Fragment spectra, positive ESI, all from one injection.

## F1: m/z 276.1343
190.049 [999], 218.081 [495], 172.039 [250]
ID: Ion formula probably C14H18N3O3+. This ion alone may not settle the call. Eluted at 0.7 min.
Fragment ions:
- 172.039 C10H6NO2+
- 190.049 C10H8NO3+
- 218.081 C12H12NO3+

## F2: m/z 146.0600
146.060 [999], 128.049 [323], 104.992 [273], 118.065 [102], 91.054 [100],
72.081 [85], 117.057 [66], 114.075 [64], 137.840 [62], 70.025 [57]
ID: Ion formula C9H8NO+; adduct and structure open. Eluted at 0.7 min.
Fragment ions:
- 91.054 C7H7+
- 117.057 C8H7N+•
- 118.065 C8H8N+
- 128.049 C9H6N+
- 146.060 precursor

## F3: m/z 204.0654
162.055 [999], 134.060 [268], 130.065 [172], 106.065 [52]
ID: Ion formula C11H10NO3+; adduct and structure open. Eluted at 0.8 min.
Fragment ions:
- 106.065 C7H8N+
- 130.065 C9H8N+
- 134.060 C8H8NO+
- 162.055 C9H8NO2+

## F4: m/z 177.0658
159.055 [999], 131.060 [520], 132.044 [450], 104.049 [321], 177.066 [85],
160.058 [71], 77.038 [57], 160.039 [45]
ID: Likely formula C9H8N2O2 ([M+H]+, ion C9H9N2O2+). Eluted at 0.8 min.
Fragment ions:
- 77.038 C6H5+
- 104.049 C7H6N+
- 131.060 C8H7N2+
- 132.044 C8H6NO+
- 159.055 C9H7N2O+
- 160.039 C9H6NO2+
- 177.066 precursor

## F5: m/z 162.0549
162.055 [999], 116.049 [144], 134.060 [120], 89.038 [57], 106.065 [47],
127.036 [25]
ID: Ion formula C9H8NO2+; adduct and structure open. Eluted at 0.8 min.
Fragment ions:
- 89.038 C7H5+
- 106.065 C7H8N+
- 116.049 C8H6N+
- 134.060 C8H8NO+
- 162.055 precursor

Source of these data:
Mass spectrometer: Thermo Fusion
Material: metabolite standards
Run type: standard
Method: positive ion mode
Data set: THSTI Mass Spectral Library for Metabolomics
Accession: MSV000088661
